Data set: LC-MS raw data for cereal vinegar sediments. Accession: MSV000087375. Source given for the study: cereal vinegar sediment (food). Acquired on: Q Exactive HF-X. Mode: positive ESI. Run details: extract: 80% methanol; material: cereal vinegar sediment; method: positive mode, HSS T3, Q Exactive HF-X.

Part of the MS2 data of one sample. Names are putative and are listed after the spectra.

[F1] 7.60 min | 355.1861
S [over 20%]	211.1447 [C11H19N2O2+], 212.1287 [C11H18NO3+], 309.1820 [C16H25N2O4+ loss of CH2O2], 319.1663 [C17H23N2O4+ loss of 2 H2O], 337.1776 [C17H25N2O5+ loss of H2O]
M [5 to 20%]	70.0659 [C4H8N+], 86.0972 [C5H12N+], 97.0291 [C5H5O2+], 162.0917 [C10H12NO+], 167.0822 [C8H11N2O2+], 194.1180 [C11H16NO2+], 195.1500 [C11H19N2O+], 223.1450 [C12H19N2O2+], 229.0978, 307.1666 [C16H23N2O4+ loss of CH4O2]
W [up to 5%]	109.0291, 166.1232 [C10H16NO+], 180.1023 [C10H14NO2+], 291.1705, 310.1850, 320.1695, 337.0706
[F2] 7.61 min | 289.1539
S [over 20%]	70.0659 [C4H8N+], 179.0708 [C10H11O3+], 192.1023 [C11H14NO2+ loss of C5H7NO], 289.1565 [precursor]
M [5 to 20%]	86.0972 [C5H12N+], 131.0497 [C9H7O+], 142.0502 [C6H8NO3+], 144.1022 [C7H14NO2+], 146.0969 [C10H12N+], 216.1026 [C13H14NO2+ loss of C3H7NO], 272.0918
W [up to 5%]	72.0817 [C4H10N+], 103.0548 [C8H7+], 132.1022 [C6H14NO2+], 161.0605, 163.0755, 188.0713, 243.1152, 244.0965, 261.0871, 271.1109, 271.1447 [C16H19N2O2+ loss of H2O]
[F3] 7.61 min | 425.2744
S [over 20%]	70.0659 [C4H8N+], 86.0972 [C5H12N+], 116.0710 [C5H10NO2+], 169.1338 [C9H17N2O+], 183.1497 [C10H19N2O+], 197.1288 [C10H17N2O2+], 211.1448 [C11H19N2O2+], 215.1397 [C10H19N2O3+], 407.1837
M [5 to 20%]	72.0816 [C4H10N+], 81.0343 [C5H5O+], 110.0719 [C5H8N3+], 111.0447 [C6H7O2+], 137.0602 [C8H9O2+], 156.0774 [C6H10N3O2+], 179.0699 [C8H9N3O2+•], 229.1550 [C11H21N2O3+], 266.1582, 310.2130 [C16H28N3O3+], 347.1597, 365.1764, 383.1358
[F4] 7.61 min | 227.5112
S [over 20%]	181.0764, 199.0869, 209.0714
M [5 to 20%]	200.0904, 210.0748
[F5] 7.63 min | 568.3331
S [over 20%]	70.0659 [C4H8N+], 86.0972 [C5H12N+], 183.1497 [C10H19N2O+], 211.1449 [C11H19N2O2+], 245.1138 [C10H17N2O5+]
M [5 to 20%]	110.0717 [C5H8N3+], 116.0711 [C5H10NO2+], 213.1236 [C10H17N2O3+]
W [up to 5%]	72.0816 [C4H10N+], 81.0344 [C5H5O+], 84.0452, 84.0815, 102.0555, 120.0816, 126.0557, 148.0614, 156.0777, 227.1041, 246.1161, 324.2280, 409.1663, 550.2102
[F6] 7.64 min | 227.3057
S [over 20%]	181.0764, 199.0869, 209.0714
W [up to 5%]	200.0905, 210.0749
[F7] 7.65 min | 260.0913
S [over 20%]	112.0398 [C5H6NO2+], 131.0495 [C9H7O+], 260.0923 [precursor]
M [5 to 20%]	103.0549 [C8H7+], 107.0497 [C7H7O+], 149.0601 [C9H9O2+]
W [up to 5%]	65.0210, 70.0659 [C4H8N+], 86.0971, 121.0655, 132.0531, 136.0762 [C8H10NO+], 200.0714, 232.0968, 242.2022
[F8] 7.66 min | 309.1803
S [over 20%]	96.0450 [C5H6NO+], 177.0550 [C10H9O3+], 221.0427, 309.1816 [precursor]
M [5 to 20%]	72.0816 [C4H10N+], 111.0446 [C6H7O2+], 118.0868 [C5H12NO2+], 145.0288 [C9H5O2+], 178.0586, 179.0708 [C10H11O3+]
W [up to 5%]	69.0343 [C4H5O+], 69.0706, 97.0291 [C5H5O2+], 109.0266, 113.0214, 115.0394, 116.0711, 126.0918, 151.0756, 168.1387 [C10H18NO+], 219.0637, 263.1759

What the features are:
F1 (355.1861): Ion formula C17H27N2O6+; adduct and structure open. (p = 0.97)
F2 (289.1539): Ion C16H21N2O3+; neutral C16H20N2O3, RDBE 8; structure open.
F3 (425.2744): C21H37N4O5+; most likely C21H36N4O5 as [M+H]+. No structure assigned.
F4 (227.5112): Not annotated.
F5 (568.3331): C27H46N5O8+; most likely C27H45N5O8 as [M+H]+. No structure assigned. (p = 0.98)
F6 (227.3057): No annotation.
F7 (260.0913): Ion formula C14H14NO4+; adduct and structure open. (p = 0.98)
F8 (309.1803): Ion formula C16H25N2O4+; adduct and structure open. (p = 0.96)
